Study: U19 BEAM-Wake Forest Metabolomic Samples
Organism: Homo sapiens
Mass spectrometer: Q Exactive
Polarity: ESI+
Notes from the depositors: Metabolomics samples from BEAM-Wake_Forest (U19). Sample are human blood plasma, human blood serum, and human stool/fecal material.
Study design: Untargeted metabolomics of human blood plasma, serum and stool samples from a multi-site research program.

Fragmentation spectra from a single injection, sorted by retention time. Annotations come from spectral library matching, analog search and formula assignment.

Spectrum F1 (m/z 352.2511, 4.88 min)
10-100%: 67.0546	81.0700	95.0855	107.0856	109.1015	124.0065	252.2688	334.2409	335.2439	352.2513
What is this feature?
Ion C17H38NO4S+, likely [M+H]+ of C17H37NO4S; structure open. Likely class: Organic sulfonic acids and derivatives. Estimated probability 0.96.
Structure candidates for C17H37NO4S [M+H]+, most likely first: Capnine, CC(C)CCCCCCCCCCCC(O)C(N)CS(=O)(=O)O: 30% | CCCCCCCCCCCCCCC(O)C(N)CS(=O)(=O)O (in silico): 8% | not listed: 62%

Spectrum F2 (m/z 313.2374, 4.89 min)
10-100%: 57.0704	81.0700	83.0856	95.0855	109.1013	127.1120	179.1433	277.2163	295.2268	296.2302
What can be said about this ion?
Fragment formulas: 295.2268 C18H31O3+, 277.2163 C18H29O2+, 179.1433 C12H19O+, 57.0704 C4H9+. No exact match. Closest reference: FA 18:2;O3 ([M+H-H2O]+ 311.2217), shifted by +2.0157 (+H2). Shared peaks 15, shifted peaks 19. Ion formula C18H33O4+. The link is tentative.

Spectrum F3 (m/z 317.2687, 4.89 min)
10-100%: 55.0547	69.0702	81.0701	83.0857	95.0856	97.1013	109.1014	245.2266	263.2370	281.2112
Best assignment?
Main product ions: 97.1013 C7H13+, 95.0856 C7H11+, 83.0857 C6H11+, 69.0702 C5H9+. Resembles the [M+H]+ spectrum of FA 18:1 (m/z 283.2632); the precursor differs by +H2O2. (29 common, 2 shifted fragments) That gives C18H36O4 ([M+H]+). The link is tentative.

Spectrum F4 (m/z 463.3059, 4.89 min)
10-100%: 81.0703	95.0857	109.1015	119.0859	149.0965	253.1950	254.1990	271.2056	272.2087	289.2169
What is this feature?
Main product ions: 289.2169 C19H29O2+, 271.2056 C19H27O+, 253.1950 C19H25+. Ion C27H43O6+, likely [M+H]+ of C27H42O6; structure open. Estimated probability 0.92.

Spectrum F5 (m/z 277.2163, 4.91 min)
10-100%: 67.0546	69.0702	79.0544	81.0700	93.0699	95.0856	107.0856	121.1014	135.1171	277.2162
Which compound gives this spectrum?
Composition C18H29O2+; not identified further. Estimated probability 1.00.

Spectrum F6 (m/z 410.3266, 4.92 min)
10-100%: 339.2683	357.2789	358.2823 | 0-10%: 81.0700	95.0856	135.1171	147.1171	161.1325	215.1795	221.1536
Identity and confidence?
Assigned ions: 357.2789 C24H37O2+, 339.2683 C24H35O+. Deoxycholic acid, C24H40O4, [M+NH4]+, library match (level 2). SMILES C(=O)(O)CCC(C)C1CCC2C3CCC4CC(O)CCC4(C)C3CC(O)C12C The spectrum does not separate it from ChenoDeoxyCholic acid (CC(CCC(=O)O)C1CCC2C3C(O)CC4CC(O)CCC4(C)C3CCC12C). Belongs to Steroids and steroid derivatives.

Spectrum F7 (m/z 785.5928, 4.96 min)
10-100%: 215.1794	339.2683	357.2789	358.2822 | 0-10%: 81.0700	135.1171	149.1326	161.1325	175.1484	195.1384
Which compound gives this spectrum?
Main product ions: 357.2789 C24H37O2+, 339.2683 C24H35O+, 215.1794 C16H23+. Composition C48H81O8+; not identified further. Likely class: Steroids and steroid derivatives. Estimated probability 1.00.
Structure candidates for C24H40O4 [2M+H]+, most likely first: Deoxycholic acid, CC(CCC(=O)O)C1CCC2C3CCC4CC(O)CCC4(C)C3CC(O)C12C: 30% | ChenoDeoxyCholic acid, CC(CCC(=O)O)C1CCC2C3C(O)CC4CC(O)CCC4(C)C3CCC12C: 14% | Hyodeoxycholic acid, CC(CCC(=O)O)C1CCC2C3CC(O)C4CC(O)CCC4(C)C3CCC12C: 7% | 1beta,3alpha-Dihydroxy-5beta-cholan-24-oic Acid, CC(CCC(=O)O)C1CCC2C3CCC4CC(O)CC(O)C4(C)C3CCC12C: 4% | CC(CCC(=O)O)C1CCC2C3CCC4CC(O)CCC4(C)C3C(O)CC12C: 4% | not listed: 41%

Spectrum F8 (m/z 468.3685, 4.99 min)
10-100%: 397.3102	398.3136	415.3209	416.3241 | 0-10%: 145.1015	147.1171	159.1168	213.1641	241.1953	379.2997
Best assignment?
Fragment formulas: 415.3209 C27H43O3+, 397.3102 C27H41O2+, 213.1641 C16H21+, 159.1168 C12H15+, 147.1171 C11H15+, 145.1015 C11H13+. Neutral formula C27H46O5 ([M+NH4]+); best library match trihydroxycholestanoic acid, SMILES CC(CCCC(C)C1CCC2C3C(O)CC4CC(O)CCC4(C)C3CC(O)C12C)C(=O)O. Stereochemistry is not determined.

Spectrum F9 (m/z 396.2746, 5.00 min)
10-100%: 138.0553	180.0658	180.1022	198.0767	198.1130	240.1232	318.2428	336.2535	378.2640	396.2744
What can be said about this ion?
Main product ions: 336.2535 C20H34NO3+, 318.2428 C20H32NO2+, 240.1232 C12H18NO4+, 198.1130 C10H16NO3+, 198.0767 C9H12NO4+, 138.0553 C7H8NO2+. Composition C22H38NO5+; not identified further. Estimated probability 0.99.

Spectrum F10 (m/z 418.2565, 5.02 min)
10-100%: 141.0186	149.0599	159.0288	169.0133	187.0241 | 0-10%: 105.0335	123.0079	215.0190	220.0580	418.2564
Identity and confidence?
Composition C22H37NNaO5+; not identified further. Another ion of the same compound would help confirm this. Estimated probability 0.97.

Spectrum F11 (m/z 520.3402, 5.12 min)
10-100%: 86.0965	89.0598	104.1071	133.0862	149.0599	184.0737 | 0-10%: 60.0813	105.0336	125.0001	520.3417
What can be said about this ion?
Fragments: 184.0737 C5H15NO4P+, 104.1071 C5H14NO+. [M+H]+ of LPC 18:2, C26H50NO7P (rule-based lipid annotation). The chain is known only by its carbons and double bonds.

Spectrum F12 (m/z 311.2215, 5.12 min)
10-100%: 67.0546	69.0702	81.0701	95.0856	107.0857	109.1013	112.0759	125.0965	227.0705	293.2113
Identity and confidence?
Peaks explained: 293.2113 C18H29O3+, 109.1013 C8H13+. Composition C18H31O4+; not identified further. Estimated probability 1.00.

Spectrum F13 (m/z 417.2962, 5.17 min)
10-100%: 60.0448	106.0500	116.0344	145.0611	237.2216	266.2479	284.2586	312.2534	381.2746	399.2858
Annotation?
Fragment formulas: 399.2858 C21H39N2O5+, 312.2534 C18H34NO3+, 145.0611 C5H9N2O3+, 106.0500 C3H8NO3+. Ion C21H41N2O6+, likely [M+H]+ of C21H40N2O6; structure open. Likely class: Carboxylic acids and derivatives. Estimated probability 1.00.
Structure candidates for C21H40N2O6 [M+H]+, most likely first: CCCCCCCCCCCCCC(O)CC(=O)NCC(=O)NC(CO)C(=O)O (in silico): 15% | CC(C)CCCCCCCCCCC(O)CC(=O)NCC(=O)NC(CO)C(=O)O (in silico): 6% | not listed: 79%

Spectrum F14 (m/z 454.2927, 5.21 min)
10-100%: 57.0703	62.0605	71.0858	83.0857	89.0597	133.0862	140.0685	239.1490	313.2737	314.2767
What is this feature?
LPE 16:0, C21H44NO7P, [M+H]+; lysophosphatidylethanolamine by its class-specific fragments.

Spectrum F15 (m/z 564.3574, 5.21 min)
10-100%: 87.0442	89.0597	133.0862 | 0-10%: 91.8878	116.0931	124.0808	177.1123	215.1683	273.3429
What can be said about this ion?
Peaks explained: 133.0862 C6H13O3+, 89.0597 C4H9O2+. C24H50O13, seen as [M+NH4]+; assigned to dodecaethylene glycol, OCCOCCOCCOCCOCCOCCOCCOCCOCCOCCOCCOCCO. Likely class: Organooxygen compounds. Estimated probability 0.95.
Structure candidates for C24H50O13 [M+NH4]+, most likely first: dodecaethylene glycol, OCCOCCOCCOCCOCCOCCOCCOCCOCCOCCOCCOCCO: 95% | not listed: 5%

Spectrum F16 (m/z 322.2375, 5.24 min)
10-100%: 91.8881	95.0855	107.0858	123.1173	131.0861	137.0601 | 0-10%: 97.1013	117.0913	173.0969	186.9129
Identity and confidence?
Fragment formulas: 137.0601 C8H9O2+, 131.0861 C10H11+, 123.1173 C9H15+, 117.0913 C6H13O2+, 107.0858 C8H11+, 95.0855 C7H11+. Composition C19H32NO3+; not identified further. Likely class: Phenols. Estimated probability 1.00.
Structure candidates, most likely first: [8]-Shogaol, CCCCCCCC=CC(=O)CCc1ccc(O)c(OC)c1 as [M+NH4]+: 30% | Homodihydrocapsaicin I, COc1cc(CNC(=O)CCCCCCCC(C)C)ccc1O as [M+H]+: 5% | not listed: 65%

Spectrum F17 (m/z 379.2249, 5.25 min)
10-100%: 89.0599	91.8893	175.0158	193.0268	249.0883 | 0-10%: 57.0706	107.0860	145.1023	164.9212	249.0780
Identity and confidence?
Composition C23H32NaO3+; not identified further. Another ion of the same compound would help confirm this. Estimated probability 0.91.

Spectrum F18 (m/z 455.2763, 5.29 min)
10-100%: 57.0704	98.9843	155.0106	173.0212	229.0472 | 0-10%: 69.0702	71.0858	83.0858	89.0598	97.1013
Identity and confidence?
Peaks explained: 155.0106 C3H8O5P+, 98.9843 H4O4P+. Ion C21H44O8P+, likely [M+H]+ of C21H43O8P; structure open. Estimated probability 0.96.

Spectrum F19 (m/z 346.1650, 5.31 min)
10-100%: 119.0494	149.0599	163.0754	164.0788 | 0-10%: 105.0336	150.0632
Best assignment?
Assigned ions: 163.0754 C10H11O2+, 149.0599 C9H9O2+, 119.0494 C8H7O+, 105.0336 C7H5O+. Composition C19H24NO5+; not identified further. Likely class: Benzene and substituted derivatives. Estimated probability 1.00.

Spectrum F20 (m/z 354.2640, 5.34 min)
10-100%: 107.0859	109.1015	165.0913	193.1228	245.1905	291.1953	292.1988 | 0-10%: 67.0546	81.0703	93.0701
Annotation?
Peaks explained: 291.1953 C18H27O3+, 245.1905 C17H25O+, 193.1228 C12H17O2+, 165.0913 C10H13O2+. Ion C20H36NO4+, likely [M+NH4]+ of C20H32O4; structure open. Likely class: Fatty Acyls. Estimated probability 0.96.
Structure candidates for C20H32O4 [M+NH4]+, most likely first: CCCCCc1ccc(C(=O)CCCCCCCC(=O)OCC)o1 (in silico): 11% | not listed: 89%

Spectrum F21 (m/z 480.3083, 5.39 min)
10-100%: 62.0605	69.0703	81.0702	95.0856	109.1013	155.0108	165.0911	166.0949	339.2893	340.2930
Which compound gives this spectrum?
Main product ions: 339.2893 C21H39O3+, 165.0911 C10H13O2+, 62.0605 C2H8NO+. Level 3: LPE 18:1 | C23H46NO7P | [M+H]+. The chain is known only by its carbons and double bonds.

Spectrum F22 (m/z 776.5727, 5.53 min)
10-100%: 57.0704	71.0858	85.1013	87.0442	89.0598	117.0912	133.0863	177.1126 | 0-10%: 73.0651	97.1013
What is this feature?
Main product ions: 133.0863 C6H13O3+, 89.0598 C4H9O2+, 57.0704 C4H9+. Ion C38H82NO14+, likely [M+NH4]+ of C38H78O14; structure open. Estimated probability 0.93.
Structure candidates for C38H78O14 [M+NH4]+, most likely first: CCCCCCCCCCCCOCCOCCOCCOCCOCCOCCOCCOCCOCCOCCOCCOCCOCCO: 47% | not listed: 53%

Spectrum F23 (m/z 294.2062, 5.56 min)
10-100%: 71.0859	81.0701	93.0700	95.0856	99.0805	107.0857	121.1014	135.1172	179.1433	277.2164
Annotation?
Fragments: 179.1433 C12H19O+, 71.0859 C5H11+. Ion C17H28NO3+, likely [M+NH4]+ of C17H24O3; structure open. Estimated probability 0.90.

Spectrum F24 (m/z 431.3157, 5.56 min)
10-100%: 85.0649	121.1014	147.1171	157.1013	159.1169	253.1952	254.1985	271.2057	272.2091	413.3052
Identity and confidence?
Main product ions: 271.2057 C19H27O+, 253.1952 C19H25+. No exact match. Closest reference: diosgenin, CC1CCC2(OC1)OC1CC3C4CC=C5CC(O)CCC5(C)C4CCC3(C)C1C2C ([M+H]+ 415.3207), shifted by +15.9949 (+O). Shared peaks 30, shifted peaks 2. Likely C27H42O4, observed as [M+H]+. Likely change: an extra oxygen (hydroxylated or oxidized form). The formula is firmer than the structure.

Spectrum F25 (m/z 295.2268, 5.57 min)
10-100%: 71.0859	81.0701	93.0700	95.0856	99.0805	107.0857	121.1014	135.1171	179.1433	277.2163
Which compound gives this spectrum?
Main product ions: 179.1433 C12H19O+, 135.1171 C10H15+, 99.0805 C6H11O+, 93.0700 C7H9+, 81.0701 C6H9+, 71.0859 C5H11+. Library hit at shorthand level: FA 18:3;O | C18H30O3 | [M+H]+. Belongs to fatty acid.

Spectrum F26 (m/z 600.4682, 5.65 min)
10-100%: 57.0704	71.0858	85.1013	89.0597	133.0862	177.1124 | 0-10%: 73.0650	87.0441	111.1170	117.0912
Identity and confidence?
Assigned ions: 133.0862 C6H13O3+, 89.0597 C4H9O2+, 71.0858 C5H11+, 57.0704 C4H9+. Polidocanol, C30H62O10, [M+NH4]+, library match (level 2). SMILES CCCCCCCCCCCCOCCOCCOCCOCCOCCOCCOCCOCCOCCO The spectrum does not place double bonds or branches.

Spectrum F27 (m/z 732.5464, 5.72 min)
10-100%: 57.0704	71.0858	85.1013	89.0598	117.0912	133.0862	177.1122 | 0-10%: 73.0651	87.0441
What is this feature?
Assigned ions: 177.1122 C8H17O4+, 133.0862 C6H13O3+, 89.0598 C4H9O2+, 85.1013 C6H13+, 71.0858 C5H11+, 57.0704 C4H9+. Ion C36H78NO13+, likely [M+NH4]+ of C36H74O13; structure open. Likely class: Organooxygen compounds. Estimated probability 0.91.
Structure candidates for C36H74O13 [M+NH4]+, most likely first: CCCCCCCCCCCCOCCOCCOCCOCCOCCOCCOCCOCCOCCOCCOCCOCCO: 46% | not listed: 54%

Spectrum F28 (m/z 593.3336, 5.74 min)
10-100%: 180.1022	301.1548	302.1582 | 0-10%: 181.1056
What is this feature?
Fragment formulas: 301.1548 C17H21N2O3+, 180.1022 C10H14NO2+. Composition C33H45N4O6+; not identified further. Likely class: Tetrapyrroles and derivatives. Estimated probability 1.00.

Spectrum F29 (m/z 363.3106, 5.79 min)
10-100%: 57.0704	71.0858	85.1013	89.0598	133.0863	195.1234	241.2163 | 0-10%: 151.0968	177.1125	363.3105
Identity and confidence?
Fragment formulas: 85.1013 C6H13+, 71.0858 C5H11+, 57.0704 C4H9+. [M+H]+ of C20H42O5. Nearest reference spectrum 3,6,9,12-Tetraoxatetracosan-1-ol, CCCCCCCCCCCCOCCOCCOCCOCCO; the fit is partial, so an isomer is as likely. Branching and double-bond position are not determined by this spectrum.

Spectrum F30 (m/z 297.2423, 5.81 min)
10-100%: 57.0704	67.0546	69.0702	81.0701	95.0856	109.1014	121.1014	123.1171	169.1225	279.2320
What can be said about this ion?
Main product ions: 95.0856 C7H11+, 81.0701 C6H9+. Composition C18H33O3+; not identified further. Estimated probability 1.00.

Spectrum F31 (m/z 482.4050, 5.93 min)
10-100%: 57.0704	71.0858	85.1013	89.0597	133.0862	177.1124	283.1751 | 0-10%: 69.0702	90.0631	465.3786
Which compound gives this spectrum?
Peaks explained: 465.3786 C25H53O7+, 283.1751 C12H27O7+, 85.1013 C6H13+, 71.0858 C5H11+, 69.0702 C5H9+, 57.0704 C4H9+. Ion C25H56NO7+, likely [M+NH4]+ of C25H52O7; structure open. Likely class: Organooxygen compounds. Estimated probability 1.00.
Structure candidates for C25H52O7 [M+NH4]+, most likely first: CCCCCCCCCCCCCOCCOCCOCCOCCOCCOCCO: 30% | CC(C)CCCCCCCCCCOCCOCCOCCOCCOCCOCCO: 11% | not listed: 59%

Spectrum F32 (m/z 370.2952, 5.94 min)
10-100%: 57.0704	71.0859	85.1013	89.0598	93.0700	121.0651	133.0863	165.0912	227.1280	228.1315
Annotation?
Fragment formulas: 227.1280 C12H19O4+, 165.0912 C10H13O2+, 121.0651 C8H9O+. Ion C21H40NO4+, likely [M+NH4]+ of C21H36O4; structure open. Likely class: Phenol ethers. Estimated probability 0.96.
Structure candidates for C21H36O4 [M+NH4]+, most likely first: CCCCCCC(C)(C)c1ccc(OCCOCCOCCO)cc1: 30% | not listed: 70%

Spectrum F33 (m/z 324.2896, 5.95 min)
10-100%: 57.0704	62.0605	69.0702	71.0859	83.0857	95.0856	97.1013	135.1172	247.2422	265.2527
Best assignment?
Main product ions: 71.0859 C5H11+, 62.0605 C2H8NO+, 57.0704 C4H9+. N-acylethanolamine; NAE 18:2; C20H37NO2; [M+H]+. Double-bond position and branching are not determined.

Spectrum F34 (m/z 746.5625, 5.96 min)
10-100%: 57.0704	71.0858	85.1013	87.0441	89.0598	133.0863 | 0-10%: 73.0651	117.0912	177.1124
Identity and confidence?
Fragment formulas: 133.0863 C6H13O3+, 89.0598 C4H9O2+, 87.0441 C4H7O2+, 85.1013 C6H13+, 71.0858 C5H11+, 57.0704 C4H9+. Ion C37H80NO13+, likely [M+NH4]+ of C37H76O13; structure open. Likely class: Organooxygen compounds. Estimated probability 0.98.
Structure candidates for C37H76O13 [M+NH4]+, most likely first: CCCCCCCCCCCCCOCCOCCOCCOCCOCCOCCOCCOCCOCCOCCOCCOCCO: 30% | CC(C)CCCCCCCCCCOCCOCCOCCOCCOCCOCCOCCOCCOCCOCCOCCOCCO: 6% | not listed: 64%

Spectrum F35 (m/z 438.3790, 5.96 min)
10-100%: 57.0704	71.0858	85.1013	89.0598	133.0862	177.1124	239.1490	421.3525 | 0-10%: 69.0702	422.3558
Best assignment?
Fragment formulas: 239.1490 C10H23O6+, 85.1013 C6H13+, 71.0858 C5H11+, 57.0704 C4H9+. Ion C23H52NO6+, likely [M+NH4]+ of C23H48O6; structure open. Likely class: Organooxygen compounds. Estimated probability 0.99.
Structure candidates for C23H48O6 [M+NH4]+, most likely first: 2-[2-[2-[2-(2-tridecoxyethoxy)ethoxy]ethoxy]ethoxy]ethanol, CCCCCCCCCCCCCOCCOCCOCCOCCOCCO: 30% | not listed: 70%

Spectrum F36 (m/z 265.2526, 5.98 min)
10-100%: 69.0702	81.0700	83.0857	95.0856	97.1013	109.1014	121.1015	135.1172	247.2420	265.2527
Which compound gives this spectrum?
Peaks explained: 247.2420 C18H31+, 95.0856 C7H11+, 81.0700 C6H9+, 69.0702 C5H9+. Composition C18H33O+; not identified further. Likely class: Fatty Acyls. Estimated probability 1.00.

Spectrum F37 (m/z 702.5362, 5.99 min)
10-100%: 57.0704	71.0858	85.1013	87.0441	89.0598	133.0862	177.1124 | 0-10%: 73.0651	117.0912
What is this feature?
Peaks explained: 177.1124 C8H17O4+, 133.0862 C6H13O3+, 89.0598 C4H9O2+, 85.1013 C6H13+, 71.0858 C5H11+, 57.0704 C4H9+. Ion C35H76NO12+, likely [M+NH4]+ of C35H72O12; structure open. Likely class: Organooxygen compounds. Estimated probability 0.96.
Structure candidates for C35H72O12 [M+NH4]+, most likely first: CCCCCCCCCCCCCOCCOCCOCCOCCOCCOCCOCCOCCOCCOCCOCCO: 30% | CC(C)CCCCCCCCCCOCCOCCOCCOCCOCCOCCOCCOCCOCCOCCOCCO: 8% | not listed: 62%

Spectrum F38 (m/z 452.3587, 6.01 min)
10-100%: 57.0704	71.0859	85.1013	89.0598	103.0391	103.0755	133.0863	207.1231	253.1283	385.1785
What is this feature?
Fragment formulas: 103.0755 C5H11O2+, 103.0391 C4H7O3+, 71.0859 C5H11+, 57.0704 C4H9+. Ion C23H50NO7+, likely [M+NH4]+ of C23H46O7; structure open. Estimated probability 0.98.
Structure candidates for C23H46O7 [M+NH4]+, most likely first: CCCCCCCCCCCCCOCCOCCOCCOCCOCC(=O)O: 30% | CCCCCCCCCCCCCOC(=O)COCCOCCOCCOCCO: 18% | not listed: 52%
